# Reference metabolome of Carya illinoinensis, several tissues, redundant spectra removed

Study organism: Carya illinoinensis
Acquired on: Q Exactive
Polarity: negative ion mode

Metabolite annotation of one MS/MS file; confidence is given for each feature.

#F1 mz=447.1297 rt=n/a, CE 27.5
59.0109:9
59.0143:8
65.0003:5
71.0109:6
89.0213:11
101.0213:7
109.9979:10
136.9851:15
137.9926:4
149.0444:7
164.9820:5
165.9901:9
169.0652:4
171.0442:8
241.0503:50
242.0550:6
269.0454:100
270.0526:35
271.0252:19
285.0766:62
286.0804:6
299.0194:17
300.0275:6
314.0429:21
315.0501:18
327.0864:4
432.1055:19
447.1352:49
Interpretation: Ion C22H23O10-, likely [M-H]- of C22H24O10; structure open. (p = 0.99).
Peak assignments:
  447.1352 = C22H23O10- (precursor)
  432.1055 = C21H20O10-•
  314.0429 = C16H10O7-•
  285.0766 = C16H13O5-
  269.0454 = C15H9O5-
  241.0503 = C14H9O4-
  169.0652 = C12H9O-
  59.0143 = C2H3O2-

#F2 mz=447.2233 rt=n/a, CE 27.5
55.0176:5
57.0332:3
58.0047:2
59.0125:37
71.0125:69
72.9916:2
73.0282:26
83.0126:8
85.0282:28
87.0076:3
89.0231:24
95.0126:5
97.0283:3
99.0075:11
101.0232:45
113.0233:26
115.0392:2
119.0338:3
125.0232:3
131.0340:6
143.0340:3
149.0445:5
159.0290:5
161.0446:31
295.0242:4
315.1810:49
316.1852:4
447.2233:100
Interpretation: Level 2: C21H36O10 | [M-H]- | CC1(C)C2CCC(COC3OC(COC4OCC(O)(CO)C4O)C(O)C(O)C3O)C1C2 A positional isomer or stereoisomer could give the same spectrum.
Peak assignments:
  447.2233 = C21H35O10- (precursor)
  315.1810 = C16H27O6-

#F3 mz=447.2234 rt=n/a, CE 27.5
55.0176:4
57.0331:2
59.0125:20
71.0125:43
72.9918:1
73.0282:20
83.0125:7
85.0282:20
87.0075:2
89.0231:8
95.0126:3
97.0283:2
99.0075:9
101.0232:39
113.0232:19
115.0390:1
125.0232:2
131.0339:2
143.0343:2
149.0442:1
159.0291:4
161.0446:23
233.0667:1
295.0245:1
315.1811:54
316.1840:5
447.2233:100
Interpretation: C21H36O10, [M-H]-, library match (level 2). SMILES CC1(C)C2CCC(COC3OC(COC4OCC(O)(CO)C4O)C(O)C(O)C3O)C1C2 Regioisomers cannot be ruled out by MS2.
Peak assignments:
  447.2233 = C21H35O10- (precursor)
  315.1811 = C16H27O6-

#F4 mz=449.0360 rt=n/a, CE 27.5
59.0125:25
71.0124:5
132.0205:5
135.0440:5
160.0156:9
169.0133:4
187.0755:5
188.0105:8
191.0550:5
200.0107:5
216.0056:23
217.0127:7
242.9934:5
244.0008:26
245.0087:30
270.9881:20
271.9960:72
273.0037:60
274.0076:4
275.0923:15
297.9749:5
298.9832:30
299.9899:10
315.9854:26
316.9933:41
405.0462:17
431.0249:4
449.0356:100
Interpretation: Ion C19H13O13-, likely [M-H]- of C19H14O13; structure open. (p = 0.99).
Peak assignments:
  449.0356 = C19H13O13- (precursor)
  431.0249 = C19H11O12- (H2O lost)
  405.0462 = C18H13O11- (CO2 lost)

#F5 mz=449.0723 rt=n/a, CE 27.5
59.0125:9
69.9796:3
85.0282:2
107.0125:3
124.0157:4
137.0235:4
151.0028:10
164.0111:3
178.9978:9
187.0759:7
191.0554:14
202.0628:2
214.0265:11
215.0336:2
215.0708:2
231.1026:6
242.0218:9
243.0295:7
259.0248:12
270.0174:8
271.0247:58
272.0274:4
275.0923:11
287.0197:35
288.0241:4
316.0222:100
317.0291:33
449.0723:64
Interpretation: [M-H]- of C20H18O12. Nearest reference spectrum Myricetin-3-O-xyloside, O=c1c(OC2OCC(O)C(O)C2O)c(-c2cc(O)c(O)c(O)c2)oc2cc(O)cc(O)c12; the fit is partial, so an isomer is as likely.
Peak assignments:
  449.0723 = C20H17O12- (precursor)
  316.0222 = C15H8O8-•
  259.0248 = C13H7O6-
  243.0295 = C13H7O5-

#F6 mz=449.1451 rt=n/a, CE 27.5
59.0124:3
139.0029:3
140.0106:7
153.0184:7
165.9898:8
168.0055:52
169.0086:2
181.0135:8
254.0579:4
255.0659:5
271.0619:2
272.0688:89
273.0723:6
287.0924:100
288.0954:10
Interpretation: Ion C22H25O10-, likely [M-H]- of C22H26O10; structure open. (p = 0.99).
Peak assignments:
  287.0924 = C16H15O5-
  272.0688 = C15H12O5-•
  255.0659 = C15H11O4-
  181.0135 = C8H5O5-

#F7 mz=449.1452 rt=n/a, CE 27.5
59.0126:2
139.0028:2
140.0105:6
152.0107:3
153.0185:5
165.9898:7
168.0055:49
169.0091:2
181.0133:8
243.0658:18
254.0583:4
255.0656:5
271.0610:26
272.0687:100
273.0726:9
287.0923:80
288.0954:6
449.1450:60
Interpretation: Ion C22H25O10-, likely [M-H]- of C22H26O10; structure open. (p = 0.99).
Peak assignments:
  449.1450 = C22H25O10- (precursor)
  287.0923 = C16H15O5-
  272.0687 = C15H12O5-•
  271.0610 = C15H11O5-
  255.0656 = C15H11O4-
  243.0658 = C14H11O4-

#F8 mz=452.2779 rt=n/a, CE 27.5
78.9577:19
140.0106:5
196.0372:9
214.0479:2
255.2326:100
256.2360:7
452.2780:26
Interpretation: Fragments are those of a lysophosphatidylethanolamine. Mass fits LPE 16:0, C21H44NO7P, as [M-H]-. The spectrum gives chain length, not branching or attachment site.
Peak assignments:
  452.2780 = C21H43NO7P- (precursor)
  255.2326 = C16H31O2-

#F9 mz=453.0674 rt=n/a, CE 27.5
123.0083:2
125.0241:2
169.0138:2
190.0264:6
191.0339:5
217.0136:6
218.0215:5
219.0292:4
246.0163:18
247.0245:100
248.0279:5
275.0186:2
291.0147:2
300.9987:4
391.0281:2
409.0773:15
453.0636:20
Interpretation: Ion C19H17O13-, likely [M-H]- of C19H18O13; structure open. (p = 0.96).
Peak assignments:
  453.0636 = C19H17O13- (precursor)
  409.0773 = C18H17O11- (CO2 lost)
  247.0245 = C12H7O6-

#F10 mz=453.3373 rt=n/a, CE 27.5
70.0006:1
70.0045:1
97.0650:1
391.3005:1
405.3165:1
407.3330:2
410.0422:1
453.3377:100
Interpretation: Composition C30H45O3-; not identified further. (p = 1.00).
Peak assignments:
  453.3377 = C30H45O3- (precursor)
  407.3330 = C29H43O- (CH2O2 lost)
  405.3165 = C29H41O- (CH4O2 lost)
  391.3005 = C28H39O- (C2H6O2 lost)

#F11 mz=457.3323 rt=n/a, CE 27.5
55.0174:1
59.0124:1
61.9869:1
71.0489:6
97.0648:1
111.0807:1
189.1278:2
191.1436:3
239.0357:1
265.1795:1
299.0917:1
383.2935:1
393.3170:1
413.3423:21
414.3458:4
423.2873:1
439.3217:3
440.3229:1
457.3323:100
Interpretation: Composition C29H45O4-; not identified further. (p = 1.00).
Peak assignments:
  457.3323 = C29H45O4- (precursor)
  439.3217 = C29H43O3- (H2O lost)
  413.3423 = C28H45O2- (CO2 lost)
  191.1436 = C13H19O-
  189.1278 = C13H17O-

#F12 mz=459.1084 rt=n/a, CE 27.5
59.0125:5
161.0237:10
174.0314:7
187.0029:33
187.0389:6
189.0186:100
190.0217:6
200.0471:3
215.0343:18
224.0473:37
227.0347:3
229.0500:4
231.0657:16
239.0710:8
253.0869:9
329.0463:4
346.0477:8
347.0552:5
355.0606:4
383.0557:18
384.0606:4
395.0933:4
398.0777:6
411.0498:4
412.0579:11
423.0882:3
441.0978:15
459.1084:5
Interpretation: Composition C26H19O8-; not identified further. (p = 0.98).
Peak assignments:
  459.1084 = C26H19O8- (precursor)
  441.0978 = C26H17O7- (H2O lost)
  395.0933 = C25H15O5- (CH2O2 + H2O lost)
  253.0869 = C16H13O3-
  239.0710 = C15H11O3-
  231.0657 = C13H11O4-
  224.0473 = C14H8O3-•
  215.0343 = C12H7O4-
  161.0237 = C9H5O3-

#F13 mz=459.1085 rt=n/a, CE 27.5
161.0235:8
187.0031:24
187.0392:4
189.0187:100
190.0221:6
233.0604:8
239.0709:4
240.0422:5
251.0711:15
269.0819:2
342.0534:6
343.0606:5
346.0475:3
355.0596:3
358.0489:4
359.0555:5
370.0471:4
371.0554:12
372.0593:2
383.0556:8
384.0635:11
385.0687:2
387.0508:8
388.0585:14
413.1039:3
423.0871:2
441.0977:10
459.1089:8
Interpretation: Composition C26H19O8-; not identified further. (p = 0.99).
Peak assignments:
  459.1089 = C26H19O8- (precursor)
  441.0977 = C26H17O7- (H2O lost)
  388.0585 = C22H12O7-•
  384.0635 = C23H12O6-•
  359.0555 = C21H11O6-
  343.0606 = C21H11O5-
  251.0711 = C16H11O3-
  239.0709 = C15H11O3-
  233.0604 = C16H9O2-

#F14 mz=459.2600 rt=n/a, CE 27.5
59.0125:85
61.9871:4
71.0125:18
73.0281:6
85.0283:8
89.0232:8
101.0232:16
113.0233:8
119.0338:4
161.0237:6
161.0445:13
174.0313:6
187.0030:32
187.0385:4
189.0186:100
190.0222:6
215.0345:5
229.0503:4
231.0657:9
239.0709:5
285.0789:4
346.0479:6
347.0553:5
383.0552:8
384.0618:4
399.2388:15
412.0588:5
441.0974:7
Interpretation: Composition C23H39O9-; not identified further. (p = 0.93).
Peak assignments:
  399.2388 = C21H35O7- (C2H4O2 lost)
  239.0709 = C15H11O3-
  231.0657 = C13H11O4-
  215.0345 = C12H7O4-
  161.0237 = C9H5O3-

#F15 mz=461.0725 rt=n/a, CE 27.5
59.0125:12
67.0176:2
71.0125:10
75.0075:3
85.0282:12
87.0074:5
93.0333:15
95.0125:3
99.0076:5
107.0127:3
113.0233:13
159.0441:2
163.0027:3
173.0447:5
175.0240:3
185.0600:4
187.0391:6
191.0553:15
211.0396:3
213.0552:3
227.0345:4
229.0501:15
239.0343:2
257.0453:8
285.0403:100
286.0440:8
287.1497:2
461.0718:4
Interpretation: Kaempferol 3-glucuronide, C21H18O12, [M-H]-, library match (level 2). SMILES O=C(O)C1OC(Oc2c(-c3ccc(O)cc3)oc3cc(O)cc(O)c3c2=O)C(O)C(O)C1O Stereochemistry is not determined.
Peak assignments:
  461.0718 = C21H17O12- (precursor)
  285.0403 = C15H9O6-
  257.0453 = C14H9O5-
  229.0501 = C13H9O4-
  227.0345 = C13H7O4-
  213.0552 = C13H9O3-
  211.0396 = C13H7O3-
  175.0240 = C6H7O6-

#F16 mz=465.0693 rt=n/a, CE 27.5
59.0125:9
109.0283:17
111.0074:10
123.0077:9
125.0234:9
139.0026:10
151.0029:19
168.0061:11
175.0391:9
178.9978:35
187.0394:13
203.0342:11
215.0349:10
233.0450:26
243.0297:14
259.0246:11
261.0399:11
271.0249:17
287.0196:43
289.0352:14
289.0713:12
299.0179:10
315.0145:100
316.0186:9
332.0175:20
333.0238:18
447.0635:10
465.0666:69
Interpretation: Ion C20H17O13-, likely [M-H]- of C20H18O13; structure open. (p = 0.99).
Peak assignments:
  465.0666 = C20H17O13- (precursor)
  332.0175 = C15H8O9-•
  289.0713 = C15H13O6-
  289.0352 = C14H9O7-
  261.0399 = C13H9O6-
  259.0246 = C13H7O6-
  243.0297 = C13H7O5-
  233.0450 = C12H9O5-
  215.0349 = C12H7O4-
  187.0394 = C11H7O3-
  168.0061 = C7H4O5-•

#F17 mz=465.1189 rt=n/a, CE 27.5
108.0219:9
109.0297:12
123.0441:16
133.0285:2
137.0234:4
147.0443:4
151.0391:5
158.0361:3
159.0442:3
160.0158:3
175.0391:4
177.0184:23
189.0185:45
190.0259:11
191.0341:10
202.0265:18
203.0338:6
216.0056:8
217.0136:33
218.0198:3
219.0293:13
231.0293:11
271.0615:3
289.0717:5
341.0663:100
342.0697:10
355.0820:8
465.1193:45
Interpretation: Ion C25H21O9-, likely [M-H]- of C25H22O9; structure open. (p = 0.99).
Peak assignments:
  465.1193 = C25H21O9- (precursor)
  355.0820 = C19H15O7-
  341.0663 = C18H13O7-
  289.0717 = C15H13O6-
  231.0293 = C12H7O5-
  219.0293 = C11H7O5-
  202.0265 = C11H6O4-•
  109.0297 = C6H5O2-

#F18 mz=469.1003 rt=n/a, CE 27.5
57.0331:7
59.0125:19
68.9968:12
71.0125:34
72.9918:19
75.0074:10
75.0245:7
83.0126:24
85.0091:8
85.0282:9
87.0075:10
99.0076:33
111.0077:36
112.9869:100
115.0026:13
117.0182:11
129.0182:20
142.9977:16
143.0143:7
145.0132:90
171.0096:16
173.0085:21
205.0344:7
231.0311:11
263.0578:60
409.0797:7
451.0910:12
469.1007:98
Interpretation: C20H15F2N8O2S- fits the precursor and fragments; [M-H]- of C20H16F2N8O2S. Structure not assigned.
Peak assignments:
  469.1007 = C20H15F2N8O2S- (precursor)
  451.0910 = C20H13F2N8OS- (H2O lost)
  409.0797 = C18H11F2N8S- (C2H4O2 lost)
  173.0085 = C7H6FO2S-
  129.0182 = C6H6FS-
  117.0182 = C5H6FS-
  115.0026 = C5H4FS-
  112.9869 = C5H2FS-
  85.0091 = C4H2FO-

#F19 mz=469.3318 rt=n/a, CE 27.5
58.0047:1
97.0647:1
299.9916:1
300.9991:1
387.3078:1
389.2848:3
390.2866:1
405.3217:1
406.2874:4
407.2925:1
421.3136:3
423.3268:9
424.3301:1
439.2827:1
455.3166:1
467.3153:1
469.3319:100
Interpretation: Composition C30H45O4-; not identified further. Class: Prenol lipids. (p = 1.00).
Peak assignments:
  469.3319 = C30H45O4- (precursor)
  455.3166 = C29H43O4- (CH2 lost)
  423.3268 = C29H43O2- (CH2O2 lost)
  406.2874 = C28H38O2-•
  389.2848 = C28H37O- (C2H8O3 lost)

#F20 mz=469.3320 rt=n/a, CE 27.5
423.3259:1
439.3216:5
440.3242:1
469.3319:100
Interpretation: Composition C30H45O4-; not identified further. (p = 1.00).
Peak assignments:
  469.3319 = C30H45O4- (precursor)
  439.3216 = C29H43O3- (CH2O lost)
